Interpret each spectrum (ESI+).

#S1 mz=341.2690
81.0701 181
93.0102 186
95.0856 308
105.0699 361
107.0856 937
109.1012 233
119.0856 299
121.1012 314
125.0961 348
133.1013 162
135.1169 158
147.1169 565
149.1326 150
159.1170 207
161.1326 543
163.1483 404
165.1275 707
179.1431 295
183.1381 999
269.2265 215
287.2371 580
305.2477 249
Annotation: Likely formula C20H36O4 ([M+H]+, ion C20H37O4+). RT = 6.5 min.
Peak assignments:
- m/z 81.0701 C6H9+
- m/z 95.0856 C7H11+
- m/z 105.0699 C8H9+
- m/z 107.0856 C8H11+
- m/z 109.1012 C8H13+
- m/z 119.0856 C9H11+
- m/z 121.1012 C9H13+
- m/z 125.0961 C8H13O+
- m/z 133.1013 C10H13+
- m/z 135.1169 C10H15+
- m/z 147.1169 C11H15+
- m/z 149.1326 C11H17+
- m/z 159.1170 C12H15+
- m/z 161.1326 C12H17+
- m/z 163.1483 C12H19+
- m/z 165.1275 C11H17O+
- m/z 179.1431 C12H19O+
- m/z 183.1381 C11H19O2+
- m/z 269.2265 C20H29+ (H8O4 lost)
- m/z 287.2371 C20H31O+ (3 H2O lost)
- m/z 305.2477 C20H33O2+ (2 H2O lost)

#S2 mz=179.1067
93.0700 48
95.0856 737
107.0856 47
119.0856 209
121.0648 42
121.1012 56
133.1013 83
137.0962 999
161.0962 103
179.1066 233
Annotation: The ion is C11H15O2+. Class: Organooxygen compounds. RT = 6.5 min.
Peak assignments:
- m/z 93.0700 C7H9+ (C4H6O2 lost)
- m/z 95.0856 C7H11+ (C4H4O2 lost)
- m/z 107.0856 C8H11+ (C3H4O2 lost)
- m/z 119.0856 C9H11+ (C2H4O2 lost)
- m/z 121.0648 C8H9O+ (C3H6O lost)
- m/z 121.1012 C9H13+ (C2H2O2 lost)
- m/z 133.1013 C10H13+ (CH2O2 lost)
- m/z 137.0962 C9H13O+ (C2H2O lost)
- m/z 161.0962 C11H13O+ (H2O lost)
- m/z 179.1066 precursor

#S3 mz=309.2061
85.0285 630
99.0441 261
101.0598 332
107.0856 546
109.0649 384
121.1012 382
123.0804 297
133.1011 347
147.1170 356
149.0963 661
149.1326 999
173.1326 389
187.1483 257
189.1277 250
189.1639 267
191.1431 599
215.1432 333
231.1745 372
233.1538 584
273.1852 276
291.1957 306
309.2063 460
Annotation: The ion is C18H29O4+. RT = 6.6 min.
Peak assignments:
- m/z 85.0285 C4H5O2+
- m/z 99.0441 C5H7O2+
- m/z 101.0598 C5H9O2+
- m/z 107.0856 C8H11+
- m/z 109.0649 C7H9O+
- m/z 121.1012 C9H13+
- m/z 123.0804 C8H11O+
- m/z 133.1011 C10H13+
- m/z 147.1170 C11H15+
- m/z 149.0963 C10H13O+
- m/z 149.1326 C11H17+
- m/z 173.1326 C13H17+
- m/z 187.1483 C14H19+
- m/z 189.1277 C13H17O+
- m/z 189.1639 C14H21+
- m/z 191.1431 C13H19O+
- m/z 215.1432 C15H19O+ (C3H10O3 lost)
- m/z 231.1745 C16H23O+ (C2H6O3 lost)
- m/z 233.1538 C15H21O2+ (C3H8O2 lost)
- m/z 273.1852 C18H25O2+ (2 H2O lost)
- m/z 291.1957 C18H27O3+ (H2O lost)
- m/z 309.2063 precursor

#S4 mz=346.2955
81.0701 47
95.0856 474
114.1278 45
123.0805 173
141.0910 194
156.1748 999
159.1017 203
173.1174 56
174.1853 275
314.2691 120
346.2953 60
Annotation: Level 4: C19H40NO4+. RT = 6.6 min.
Peak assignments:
- m/z 81.0701 C6H9+
- m/z 95.0856 C7H11+
- m/z 123.0805 C8H11O+
- m/z 141.0910 C8H13O2+
- m/z 156.1748 C10H22N+
- m/z 159.1017 C8H15O3+
- m/z 173.1174 C9H17O3+
- m/z 174.1853 C10H24NO+
- m/z 314.2691 C18H36NO3+ (CH4O lost)
- m/z 346.2953 precursor

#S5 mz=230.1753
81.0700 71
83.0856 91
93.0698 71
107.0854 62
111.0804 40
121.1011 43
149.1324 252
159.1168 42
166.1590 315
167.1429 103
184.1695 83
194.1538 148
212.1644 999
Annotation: Likely formula C12H23NO3 ([M+H]+, ion C12H24NO3+). Class: Fatty Acyls. RT = 6.7 min.
Peak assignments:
- m/z 81.0700 C6H9+
- m/z 83.0856 C6H11+
- m/z 93.0698 C7H9+
- m/z 107.0854 C8H11+
- m/z 111.0804 C7H11O+
- m/z 121.1011 C9H13+
- m/z 149.1324 C11H17+ (CH7NO3 lost)
- m/z 159.1168 C12H15+ (H9NO3 lost)
- m/z 166.1590 C11H20N+ (CH2O2 + H2O lost)
- m/z 167.1429 C11H19O+ (CH5NO2 lost)
- m/z 184.1695 C11H22NO+ (CH2O2 lost)
- m/z 194.1538 C12H20NO+ (2 H2O lost)
- m/z 212.1644 C12H22NO2+ (H2O lost)
Possible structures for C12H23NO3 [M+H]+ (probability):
- 12-amino-12-oxododecanoic acid, NC(=O)CCCCCCCCCCC(=O)O (in silico): 0.21
- none of these: 0.79

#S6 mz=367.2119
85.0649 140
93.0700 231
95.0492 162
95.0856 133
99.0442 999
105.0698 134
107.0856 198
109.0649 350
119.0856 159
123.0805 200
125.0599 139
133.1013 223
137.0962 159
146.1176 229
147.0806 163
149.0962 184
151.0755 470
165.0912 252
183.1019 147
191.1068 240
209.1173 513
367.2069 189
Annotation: The ion is C20H31O6+. RT = 6.6 min.
Peak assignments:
- m/z 85.0649 C5H9O+
- m/z 93.0700 C7H9+
- m/z 95.0492 C6H7O+
- m/z 95.0856 C7H11+
- m/z 99.0442 C5H7O2+
- m/z 105.0698 C8H9+
- m/z 107.0856 C8H11+
- m/z 109.0649 C7H9O+
- m/z 119.0856 C9H11+
- m/z 123.0805 C8H11O+
- m/z 125.0599 C7H9O2+
- m/z 133.1013 C10H13+
- m/z 137.0962 C9H13O+
- m/z 147.0806 C10H11O+
- m/z 149.0962 C10H13O+
- m/z 151.0755 C9H11O2+
- m/z 165.0912 C10H13O2+
- m/z 183.1019 C10H15O3+
- m/z 191.1068 C12H15O2+
- m/z 209.1173 C12H17O3+

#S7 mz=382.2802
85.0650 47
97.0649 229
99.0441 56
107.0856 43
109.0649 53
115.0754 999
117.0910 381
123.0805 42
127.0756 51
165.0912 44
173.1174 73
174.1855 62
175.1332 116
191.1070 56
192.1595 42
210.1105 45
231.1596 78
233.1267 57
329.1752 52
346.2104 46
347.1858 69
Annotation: Likely formula C18H36O7 ([M+NH4]+, ion C18H40NO7+). Class: Organooxygen compounds. RT = 6.5 min.
Peak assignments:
- m/z 85.0650 C5H9O+
- m/z 97.0649 C6H9O+
- m/z 99.0441 C5H7O2+
- m/z 107.0856 C8H11+
- m/z 109.0649 C7H9O+
- m/z 115.0754 C6H11O2+
- m/z 117.0910 C6H13O2+
- m/z 123.0805 C8H11O+
- m/z 127.0756 C7H11O2+
- m/z 165.0912 C10H13O2+
- m/z 173.1174 C9H17O3+
- m/z 174.1855 C10H24NO+
- m/z 175.1332 C9H19O3+
- m/z 191.1070 C12H15O2+
- m/z 192.1595 C9H22NO3+
Possible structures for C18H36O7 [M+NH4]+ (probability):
- CC(O)COC(C)COC(C)COC(C)COC(C)COCC1CO1 (in silico): 0.07
- CC(O)COC(C)COCC(C)OCC(C)OCC1COC(C)(C)O1: 0.04
- CC(=O)COCC(C)OCC(C)OCC(C)OCC(C)OCC(C)O (in silico): 0.03
- none of these: 0.86

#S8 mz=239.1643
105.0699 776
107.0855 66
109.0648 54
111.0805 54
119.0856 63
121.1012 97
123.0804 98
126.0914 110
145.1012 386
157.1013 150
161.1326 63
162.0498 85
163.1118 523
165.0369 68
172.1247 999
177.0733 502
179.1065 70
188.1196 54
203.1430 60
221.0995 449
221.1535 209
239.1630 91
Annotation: The ion is C14H23O3+. RT = 6.7 min.
Peak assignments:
- m/z 105.0699 C8H9+
- m/z 107.0855 C8H11+
- m/z 109.0648 C7H9O+
- m/z 111.0805 C7H11O+
- m/z 119.0856 C9H11+
- m/z 121.1012 C9H13+
- m/z 123.0804 C8H11O+
- m/z 145.1012 C11H13+ (C3H10O3 lost)
- m/z 157.1013 C12H13+ (C2H10O3 lost)
- m/z 161.1326 C12H17+ (C2H6O3 lost)
- m/z 163.1118 C11H15O+ (C3H8O2 lost)
- m/z 172.1247 C13H16+•
- m/z 179.1065 C11H15O2+ (C3H8O lost)
- m/z 203.1430 C14H19O+ (2 H2O lost)
- m/z 221.1535 C14H21O2+ (H2O lost)
- m/z 239.1630 precursor

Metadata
Source given for the study: environmental samples
Mass spectrometer: Q Exactive
Study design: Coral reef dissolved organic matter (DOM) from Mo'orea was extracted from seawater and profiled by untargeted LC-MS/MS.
Setting: coral reef, Mo'orea
Method: Q Exactive LC-MS/MS, PPL extract
Material: seawater DOM (PPL extract)
Title: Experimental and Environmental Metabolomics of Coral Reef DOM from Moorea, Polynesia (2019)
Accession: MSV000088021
